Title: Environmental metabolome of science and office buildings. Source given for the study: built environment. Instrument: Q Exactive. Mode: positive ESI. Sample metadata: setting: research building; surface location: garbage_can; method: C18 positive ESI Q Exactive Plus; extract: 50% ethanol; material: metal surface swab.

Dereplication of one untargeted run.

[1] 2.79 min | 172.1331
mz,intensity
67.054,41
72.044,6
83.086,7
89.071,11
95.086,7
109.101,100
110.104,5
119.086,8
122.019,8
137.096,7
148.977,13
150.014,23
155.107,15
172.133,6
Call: Likely formula C9H14O2 ([M+NH4]+, ion C9H18NO2+). (p = 0.93).
Annotated peaks: 172.133: C9H18NO2+ (precursor); 155.107: C9H15O2+ (loss of NH3); 137.096: C9H13O+ (loss of H2O + NH3); 119.086: C9H11+ (loss of 2 H2O + NH3); 109.101: C8H13+ (loss of CH5NO2); 95.086: C7H11+ (loss of C2H7NO2); 83.086: C6H11+ (loss of C3H7NO2); 67.054: C5H7+ (loss of C4H11NO2)

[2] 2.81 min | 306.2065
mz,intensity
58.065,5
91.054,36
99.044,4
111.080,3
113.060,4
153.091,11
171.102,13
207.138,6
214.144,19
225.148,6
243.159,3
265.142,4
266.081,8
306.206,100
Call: The ion is C18H28NO3+. (p = 0.99).
Annotated peaks: 306.206: C18H28NO3+ (precursor); 225.148: C13H21O3+ (loss of C5H7N); 214.144: C11H20NO3+ (loss of C7H8); 207.138: C13H19O2+ (loss of C5H9NO); 171.102: C9H15O3+ (loss of C9H13N); 153.091: C9H13O2+ (loss of C9H15NO); 113.060: C6H9O2+ (loss of C12H19NO); 111.080: C7H11O+ (loss of C11H17NO2); 99.044: C5H7O2+; 91.054: C7H7+; 58.065: C3H8N+

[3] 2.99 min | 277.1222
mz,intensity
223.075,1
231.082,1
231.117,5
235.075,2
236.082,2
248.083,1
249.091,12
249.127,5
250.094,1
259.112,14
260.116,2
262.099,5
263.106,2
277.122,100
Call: The ion is C19H17O2+. May be an in-source fragment. (p = 1.00).
Annotated peaks: 277.122: C19H17O2+ (precursor); 263.106: C18H15O2+ (loss of CH2); 262.099: C18H14O2+•; 259.112: C19H15O+ (loss of H2O); 249.127: C18H17O+ (loss of CO); 249.091: C17H13O2+ (loss of C2H4); 236.082: C16H12O2+•; 235.075: C16H11O2+ (loss of C3H6); 231.117: C18H15+ (loss of CH2O2); 223.075: C15H11O2+ (loss of C4H6)

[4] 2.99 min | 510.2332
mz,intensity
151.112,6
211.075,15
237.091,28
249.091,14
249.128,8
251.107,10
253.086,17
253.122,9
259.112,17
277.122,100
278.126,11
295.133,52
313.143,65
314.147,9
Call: Likely formula C25H32O10 ([M+NH4]+, ion C25H36NO10+). (p = 0.98).
Annotated peaks: 313.143: C19H21O4+ (loss of C6H15NO6); 277.122: C19H17O2+; 259.112: C19H15O+; 253.122: C17H17O2+; 253.086: C16H13O3+; 251.107: C17H15O2+; 249.128: C18H17O+; 249.091: C17H13O2+; 237.091: C16H13O2+; 211.075: C14H11O2+; 151.112: C10H15O+

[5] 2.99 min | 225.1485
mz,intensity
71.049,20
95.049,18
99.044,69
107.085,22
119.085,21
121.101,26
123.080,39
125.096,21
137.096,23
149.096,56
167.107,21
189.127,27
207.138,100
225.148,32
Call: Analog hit: 7-methylidene-10-oxo-4-propan-2-ylundec-5-enoic acid | C=C(C=CC(CCC(=O)O)C(C)C)CCC(C)=O | [M+H]+ | delta -28.0313 | -C2H4. Formula C13H20O3, [M+H]+. The formula is firmer than the structure.
Annotated peaks: 225.148: C13H21O3+ (precursor); 207.138: C13H19O2+ (loss of H2O); 189.127: C13H17O+ (loss of 2 H2O); 167.107: C10H15O2+ (loss of C3H6O); 149.096: C10H13O+ (loss of C3H8O2); 137.096: C9H13O+ (loss of C4H8O2); 123.080: C8H11O+ (loss of C5H10O2); 121.101: C9H13+ (loss of C4H8O3); 119.085: C9H11+ (loss of C4H10O3); 107.085: C8H11+ (loss of C5H10O3); 99.044: C5H7O2+ (loss of C8H14O); 95.049: C6H7O+ (loss of C7H14O2)

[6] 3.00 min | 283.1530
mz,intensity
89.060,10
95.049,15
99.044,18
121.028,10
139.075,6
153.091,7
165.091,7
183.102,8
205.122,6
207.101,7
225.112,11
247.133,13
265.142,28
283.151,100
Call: No confident match or formula.

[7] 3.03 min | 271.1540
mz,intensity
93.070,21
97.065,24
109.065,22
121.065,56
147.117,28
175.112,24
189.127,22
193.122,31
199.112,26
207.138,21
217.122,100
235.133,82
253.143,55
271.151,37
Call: The ion is C14H23O5+. (p = 1.00).
Annotated peaks: 271.151: C14H23O5+ (precursor); 253.143: C14H21O4+ (loss of H2O); 235.133: C14H19O3+ (loss of 2 H2O); 217.122: C14H17O2+ (loss of 3 H2O); 207.138: C13H19O2+ (loss of CH2O2 + H2O); 199.112: C14H15O+ (loss of H8O4); 193.122: C12H17O2+ (loss of C2H6O3); 189.127: C13H17O+ (loss of CH6O4); 175.112: C12H15O+ (loss of C2H8O4); 147.117: C11H15+ (loss of C3H8O5); 121.065: C8H9O+ (loss of C6H14O4); 109.065: C7H9O+ (loss of C7H14O4); 97.065: C6H9O+ (loss of C8H14O4); 93.070: C7H9+ (loss of C7H14O5)

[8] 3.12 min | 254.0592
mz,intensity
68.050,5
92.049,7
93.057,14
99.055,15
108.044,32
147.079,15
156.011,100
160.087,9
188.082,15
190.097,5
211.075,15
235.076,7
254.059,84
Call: Likely formula C10H11N3O3S ([M+H]+, ion C10H12N3O3S+). (p = 0.97).
Annotated peaks: 254.059: C10H12N3O3S+ (precursor); 190.097: C10H12N3O+ (loss of O2S); 188.082: C10H10N3O+ (loss of H2O2S); 160.087: C9H10N3+ (loss of CH2O3S); 156.011: C6H6NO2S+ (loss of C4H6N2O); 147.079: C8H9N3+•; 108.044: C6H6NO+ (loss of C4H6N2O2S); 99.055: C4H7N2O+ (loss of C6H5NO2S); 93.057: C6H7N+•; 92.049: C6H6N+ (loss of C4H6N2O3S); 68.050: C4H6N+ (loss of C6H6N2O3S)

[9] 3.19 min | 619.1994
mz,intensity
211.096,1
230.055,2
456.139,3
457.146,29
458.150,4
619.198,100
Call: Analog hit: Eleutheroside E | COc1cc(C2OCC3C(c4cc(OC)c(OC5OC(CO)C(O)C(O)C5O)c(OC)c4)OCC23)cc(OC)c1OC1OC(CO)C(O)C(O)C1O | [M+Na]+ | delta -146.0579 | -C6H10O4. So [M+Na]+ of C28H36O14. Treat the relationship as a lead only.
Annotated peaks: 619.198: C28H36NaO14+ (precursor); 457.146: C22H26NaO9+ (loss of C6H10O5); 456.139: C22H25NaO9+•

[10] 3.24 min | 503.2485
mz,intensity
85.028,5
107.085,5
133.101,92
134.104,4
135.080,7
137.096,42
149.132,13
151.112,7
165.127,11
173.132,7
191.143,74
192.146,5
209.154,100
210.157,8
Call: The ion is C24H39O11+. (p = 1.00).
Annotated peaks: 209.154: C13H21O2+; 191.143: C13H19O+; 173.132: C13H17+; 165.127: C11H17O+; 151.112: C10H15O+; 149.132: C11H17+; 137.096: C9H13O+; 135.080: C9H11O+; 133.101: C10H13+; 107.085: C8H11+; 85.028: C4H5O2+

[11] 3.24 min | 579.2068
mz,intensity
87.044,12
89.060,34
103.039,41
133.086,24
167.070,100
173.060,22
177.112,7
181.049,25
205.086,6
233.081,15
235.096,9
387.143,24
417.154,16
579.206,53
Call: The ion is C28H35O13+. (p = 1.00).
Annotated peaks: 579.206: C28H35O13+ (precursor); 417.154: C22H25O8+ (loss of C6H10O5); 387.143: C21H23O7+ (loss of C7H12O6); 235.096: C13H15O4+; 233.081: C13H13O4+; 205.086: C12H13O3+; 181.049: C9H9O4+; 177.112: C8H17O4+; 173.060: C11H9O2+; 167.070: C9H11O3+; 133.086: C6H13O3+; 103.039: C4H7O3+; 89.060: C4H9O2+; 87.044: C4H7O2+

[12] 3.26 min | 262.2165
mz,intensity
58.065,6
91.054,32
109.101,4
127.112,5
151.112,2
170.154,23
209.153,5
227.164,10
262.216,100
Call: The ion is C17H28NO+. (p = 0.97).
Annotated peaks: 262.216: C17H28NO+ (precursor); 170.154: C10H20NO+ (loss of C7H8); 151.112: C10H15O+ (loss of C7H13N); 127.112: C8H15O+ (loss of C9H13N); 109.101: C8H13+ (loss of C9H15NO); 91.054: C7H7+ (loss of C10H21NO); 58.065: C3H8N+
Structure candidates for C17H28NO [M]+, most likely first: CC(=O)CCCCCC[N+](C)(C)Cc1ccccc1 (in silico), p=10%; CCCCCCC(=O)C[N+](C)(C)Cc1ccccc1 (in silico), p=6%; none of these, p=84%

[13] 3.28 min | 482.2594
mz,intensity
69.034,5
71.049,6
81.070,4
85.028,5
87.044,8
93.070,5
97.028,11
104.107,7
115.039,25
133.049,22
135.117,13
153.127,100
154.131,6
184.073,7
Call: The ion is C21H40NO11+. (p = 0.99).
Annotated peaks: 153.127: C10H17O+; 135.117: C10H15+; 133.049: C5H9O4+; 115.039: C5H7O3+; 97.028: C5H5O2+; 93.070: C7H9+; 87.044: C4H7O2+; 85.028: C4H5O2+; 81.070: C6H9+; 71.049: C4H7O+; 69.034: C4H5O+

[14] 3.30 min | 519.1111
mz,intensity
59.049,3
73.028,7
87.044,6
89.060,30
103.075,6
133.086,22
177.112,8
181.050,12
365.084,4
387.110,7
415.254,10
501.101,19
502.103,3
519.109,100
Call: Likely formula C22H24O13 ([M+Na]+, ion C22H24NaO13+). Likely class: Tannins. (p = 0.97).
Annotated peaks: 519.109: C22H24NaO13+ (precursor); 501.101: C22H22NaO12+ (loss of H2O); 365.084: C15H18NaO9+ (loss of C7H6O4); 181.050: C9H9O4+; 177.112: C8H17O4+; 133.086: C6H13O3+; 103.075: C5H11O2+; 89.060: C4H9O2+; 87.044: C4H7O2+; 73.028: C3H5O2+; 59.049: C3H7O+
Structure candidates for C22H24O13 [M+Na]+, most likely first: COc1cc(C(=O)OCC2OC(Oc3ccc(O)c(C(=O)O)c3)C(O)C(O)C2O)cc(OC)c1O, p=43%; COc1cc(C(=O)OCC2OC(Oc3cc(C(=O)O)ccc3O)C(O)C(O)C2O)cc(OC)c1O, p=5%; none of these, p=52%

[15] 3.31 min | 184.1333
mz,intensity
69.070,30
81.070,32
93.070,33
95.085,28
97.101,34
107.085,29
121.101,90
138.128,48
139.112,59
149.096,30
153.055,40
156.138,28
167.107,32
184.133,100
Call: The ion is C10H18NO2+. (p = 1.00).
Annotated peaks: 184.133: C10H18NO2+ (precursor); 167.107: C10H15O2+ (loss of NH3); 156.138: C9H18NO+ (loss of CO); 149.096: C10H13O+ (loss of H2O + NH3); 139.112: C9H15O+ (loss of CH3NO); 138.128: C9H16N+ (loss of CH2O2); 121.101: C9H13+ (loss of CH5NO2); 107.085: C8H11+ (loss of C2H7NO2); 97.101: C7H13+ (loss of C3H5NO2); 95.085: C7H11+ (loss of C3H7NO2); 93.070: C7H9+ (loss of C3H9NO2); 81.070: C6H9+ (loss of C4H9NO2); 69.070: C5H9+ (loss of C5H9NO2)

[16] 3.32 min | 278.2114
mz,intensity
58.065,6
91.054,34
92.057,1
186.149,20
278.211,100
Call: Likely formula C17H28NO2 ([M]+, ion C17H28NO2+). Likely class: Benzene and substituted derivatives. (p = 0.91).
Annotated peaks: 278.211: C17H28NO2+ (precursor); 186.149: C10H20NO2+ (loss of C7H8); 91.054: C7H7+ (loss of C10H21NO2); 58.065: C3H8N+
Structure candidates for C17H28NO2 [M]+, most likely first: C[N+](C)(CCCCCCCC(=O)O)Cc1ccccc1 (in silico), p=24%; none of these, p=76%

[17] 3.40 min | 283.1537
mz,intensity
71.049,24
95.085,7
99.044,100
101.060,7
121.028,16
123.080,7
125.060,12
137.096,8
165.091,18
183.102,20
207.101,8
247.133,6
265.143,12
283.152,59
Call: Unassigned.

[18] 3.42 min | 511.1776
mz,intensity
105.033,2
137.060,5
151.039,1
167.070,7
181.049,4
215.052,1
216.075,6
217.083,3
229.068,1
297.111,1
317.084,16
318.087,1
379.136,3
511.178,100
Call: Likely formula C22H32O12 ([M+Na]+, ion C22H32NaO12+). Likely class: Organooxygen compounds. (p = 0.93).
Annotated peaks: 511.178: C22H32NaO12+ (precursor); 379.136: C17H24NaO8+ (loss of C5H8O4); 317.084: C11H18NaO9+ (loss of C11H14O3); 229.068: C8H14NaO6+; 217.083: C11H14NaO3+; 216.075: C11H13NaO3+•; 215.052: C7H12NaO6+; 181.049: C9H9O4+; 167.070: C9H11O3+; 151.039: C8H7O3+; 137.060: C8H9O2+; 105.033: C7H5O+
Structure candidates for C22H32O12 [M+Na]+, most likely first: C=CCc1cc(OC)c(OC2OC(COC3OCC(O)(CO)C3O)C(O)C(O)C2O)c(OC)c1 (in silico), p=6%; CC=Cc1cc(OC)c(OC2OC(COC3OCC(O)C(O)C3O)C(O)C(O)C2O)c(OC)c1, p=4%; none of these, p=90%

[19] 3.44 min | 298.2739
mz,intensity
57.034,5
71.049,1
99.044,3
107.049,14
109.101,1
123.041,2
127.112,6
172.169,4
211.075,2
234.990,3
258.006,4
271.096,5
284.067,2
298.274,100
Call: The ion is C18H36NO2+. (p = 0.95).
Annotated peaks: 298.274: C18H36NO2+ (precursor); 172.169: C10H22NO+ (loss of C8H14O); 127.112: C8H15O+ (loss of C10H21NO); 109.101: C8H13+ (loss of C10H23NO2); 107.049: C7H7O+ (loss of C11H29NO); 99.044: C5H7O2+ (loss of C13H29N); 71.049: C4H7O+; 57.034: C3H5O+

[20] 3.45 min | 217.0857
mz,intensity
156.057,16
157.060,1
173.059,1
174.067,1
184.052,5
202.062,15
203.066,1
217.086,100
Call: The ion is C13H13O3+. (p = 1.00).
Annotated peaks: 217.086: C13H13O3+ (precursor); 202.062: C12H10O3+•; 184.052: C12H8O2+•; 173.059: C11H9O2+ (loss of C2H4O); 156.057: C11H8O+•

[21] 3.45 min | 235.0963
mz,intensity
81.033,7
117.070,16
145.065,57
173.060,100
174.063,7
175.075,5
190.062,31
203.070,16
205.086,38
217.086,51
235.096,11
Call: The ion is C13H15O4+. (p = 1.00).
Annotated peaks: 235.096: C13H15O4+ (precursor); 217.086: C13H13O3+ (loss of H2O); 205.086: C12H13O3+ (loss of CH2O); 203.070: C12H11O3+ (loss of CH4O); 190.062: C11H10O3+•; 175.075: C11H11O2+ (loss of C2H4O2); 173.060: C11H9O2+ (loss of C2H6O2); 145.065: C10H9O+ (loss of C3H6O3); 117.070: C9H9+ (loss of C4H6O4); 81.033: C5H5O+ (loss of C8H10O3)

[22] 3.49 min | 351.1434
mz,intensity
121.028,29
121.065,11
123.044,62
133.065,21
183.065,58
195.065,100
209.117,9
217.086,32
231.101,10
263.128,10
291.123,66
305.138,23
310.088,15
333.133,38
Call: Likely formula C18H22O7 ([M+H]+, ion C18H23O7+). (p = 0.81).
Annotated peaks: 333.133: C18H21O6+ (loss of H2O); 305.138: C17H21O5+ (loss of CH2O2); 291.123: C16H19O5+ (loss of C2H4O2); 263.128: C15H19O4+ (loss of C3H4O3); 231.101: C14H15O3+ (loss of C4H8O4); 217.086: C13H13O3+ (loss of C5H10O4); 209.117: C12H17O3+ (loss of C6H6O4); 195.065: C10H11O4+ (loss of C8H12O3); 183.065: C9H11O4+ (loss of C9H12O3); 133.065: C9H9O+; 123.044: C7H7O2+; 121.065: C8H9O+; 121.028: C7H5O2+

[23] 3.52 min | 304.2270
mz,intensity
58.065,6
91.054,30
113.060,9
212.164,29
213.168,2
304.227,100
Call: The ion is C19H30NO2+. (p = 1.00).
Annotated peaks: 304.227: C19H30NO2+ (precursor); 212.164: C12H22NO2+ (loss of C7H8); 113.060: C6H9O2+ (loss of C13H21N); 91.054: C7H7+; 58.065: C3H8N+

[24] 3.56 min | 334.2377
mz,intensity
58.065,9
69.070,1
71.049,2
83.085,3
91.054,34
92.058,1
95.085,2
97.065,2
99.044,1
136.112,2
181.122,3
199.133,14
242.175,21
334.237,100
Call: The ion is C20H32NO3+. (p = 1.00).
Annotated peaks: 334.237: C20H32NO3+ (precursor); 242.175: C13H24NO3+ (loss of C7H8); 199.133: C11H19O3+ (loss of C9H13N); 181.122: C11H17O2+ (loss of C9H15NO); 136.112: C9H14N+ (loss of C11H18O3); 99.044: C5H7O2+; 97.065: C6H9O+; 95.085: C7H11+; 91.054: C7H7+; 83.085: C6H11+; 71.049: C4H7O+; 69.070: C5H9+; 58.065: C3H8N+
Structure candidates for C20H32NO3 [M]+, most likely first: C[N+](C)(CCCCC(=O)CCCCCC(=O)O)Cc1ccccc1 (in silico), p=11%; none of these, p=89%

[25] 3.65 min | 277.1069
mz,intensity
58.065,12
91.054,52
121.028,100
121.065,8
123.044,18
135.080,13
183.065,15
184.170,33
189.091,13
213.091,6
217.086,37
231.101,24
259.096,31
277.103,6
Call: Likely formula C15H16O5 ([M+H]+, ion C15H17O5+). (p = 0.87).
Annotated peaks: 259.096: C15H15O4+ (loss of H2O); 231.101: C14H15O3+ (loss of CH2O2); 217.086: C13H13O3+ (loss of C2H4O2); 213.091: C14H13O2+ (loss of CH2O2 + H2O); 189.091: C12H13O2+ (loss of C3H4O3); 183.065: C9H11O4+ (loss of C6H6O); 135.080: C9H11O+ (loss of C6H6O4); 123.044: C7H7O2+ (loss of C8H10O3); 121.065: C8H9O+ (loss of C7H8O4); 121.028: C7H5O2+ (loss of C8H12O3); 91.054: C7H7+ (loss of C8H10O5)

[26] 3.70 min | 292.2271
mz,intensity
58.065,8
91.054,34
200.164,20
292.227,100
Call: Likely formula C18H30NO2 ([M]+, ion C18H30NO2+). Likely class: Benzene and substituted derivatives. (p = 0.92).
Annotated peaks: 292.227: C18H30NO2+ (precursor); 200.164: C11H22NO2+ (loss of C7H8); 91.054: C7H7+; 58.065: C3H8N+
Structure candidates for C18H30NO2 [M]+, most likely first: C[N+](C)(CCCCCCCCC(=O)O)Cc1ccccc1 (in silico), p=13%; none of these, p=87%

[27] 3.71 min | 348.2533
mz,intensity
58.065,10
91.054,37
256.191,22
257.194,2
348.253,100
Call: The ion is C21H34NO3+. (p = 1.00).
Annotated peaks: 348.253: C21H34NO3+ (precursor); 256.191: C14H26NO3+ (loss of C7H8); 91.054: C7H7+; 58.065: C3H8N+

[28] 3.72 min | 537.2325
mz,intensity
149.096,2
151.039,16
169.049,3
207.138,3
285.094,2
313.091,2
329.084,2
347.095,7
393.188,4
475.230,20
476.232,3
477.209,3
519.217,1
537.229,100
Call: Likely formula C25H38O11 ([M+Na]+, ion C25H38NaO11+). (p = 0.98).
Annotated peaks: 537.229: C25H38NaO11+ (precursor); 477.209: C23H34NaO9+ (loss of C2H4O2); 475.230: C24H36NaO8+ (loss of CH2O3); 393.188: C19H30NaO7+ (loss of C6H8O4); 347.095: C12H20NaO10+ (loss of C13H18O); 329.084: C12H18NaO9+; 313.091: C14H17O8+; 285.094: C11H18NaO7+; 207.138: C13H19O2+; 169.049: C8H9O4+; 151.039: C8H7O3+; 149.096: C10H13O+
Structure candidates for C25H38O11 [M+Na]+, most likely first: CC1=CC(=O)CC(C)(C)C1C=CC(C)OC1OC(COC(=O)CC(C)(O)CC(=O)O)C(O)C(O)C1O (in silico), p=7%; CC1=CC(=O)CC(C)(C)C1C=CC(C)OC1OC(CO)C(O)C(OC(=O)CC(C)(O)CC(=O)O)C1O (in silico), p=5%; none of these, p=88%

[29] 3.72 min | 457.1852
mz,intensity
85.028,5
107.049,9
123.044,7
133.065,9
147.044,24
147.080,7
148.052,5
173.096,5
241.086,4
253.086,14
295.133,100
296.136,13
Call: The ion is C25H29O8+. (p = 0.93).
Annotated peaks: 295.133: C19H19O3+ (loss of C6H10O5); 253.086: C16H13O3+; 241.086: C15H13O3+; 173.096: C12H13O+; 147.080: C10H11O+; 147.044: C9H7O2+; 133.065: C9H9O+; 123.044: C7H7O2+; 107.049: C7H7O+; 85.028: C4H5O2+

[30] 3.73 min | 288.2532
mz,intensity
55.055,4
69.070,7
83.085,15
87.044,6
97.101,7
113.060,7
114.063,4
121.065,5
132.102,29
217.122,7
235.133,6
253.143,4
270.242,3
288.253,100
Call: The ion is C16H34NO3+. (p = 1.00).
Annotated peaks: 288.253: C16H34NO3+ (precursor); 270.242: C16H32NO2+ (loss of H2O); 132.102: C6H14NO2+ (loss of C10H20O); 121.065: C8H9O+ (loss of C8H25NO2); 113.060: C6H9O2+ (loss of C10H25NO); 97.101: C7H13+ (loss of C9H21NO3); 87.044: C4H7O2+; 83.085: C6H11+; 69.070: C5H9+; 55.055: C4H7+

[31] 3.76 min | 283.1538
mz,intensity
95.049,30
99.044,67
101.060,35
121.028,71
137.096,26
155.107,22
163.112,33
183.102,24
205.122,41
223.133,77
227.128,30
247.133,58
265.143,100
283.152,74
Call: No confident match or formula.

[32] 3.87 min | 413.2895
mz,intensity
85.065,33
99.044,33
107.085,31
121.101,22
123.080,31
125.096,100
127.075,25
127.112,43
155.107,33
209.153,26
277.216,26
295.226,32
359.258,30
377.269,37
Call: Best ion formula, uncertain: C23H41O6+. (p = 0.64).
Annotated peaks: 377.269: C23H37O4+ (loss of 2 H2O); 359.258: C23H35O3+ (loss of 3 H2O); 295.226: C18H31O3+ (loss of C5H10O3); 277.216: C18H29O2+ (loss of C5H12O4); 209.153: C13H21O2+; 155.107: C9H15O2+; 127.112: C8H15O+; 127.075: C7H11O2+; 125.096: C8H13O+; 123.080: C8H11O+; 121.101: C9H13+; 107.085: C8H11+; 99.044: C5H7O2+; 85.065: C5H9O+

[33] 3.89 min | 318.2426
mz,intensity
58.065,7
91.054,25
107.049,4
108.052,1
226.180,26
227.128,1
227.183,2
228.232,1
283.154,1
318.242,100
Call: The ion is C20H32NO2+. (p = 1.00).
Annotated peaks: 318.242: C20H32NO2+ (precursor); 226.180: C13H24NO2+ (loss of C7H8); 107.049: C7H7O+; 91.054: C7H7+; 58.065: C3H8N+
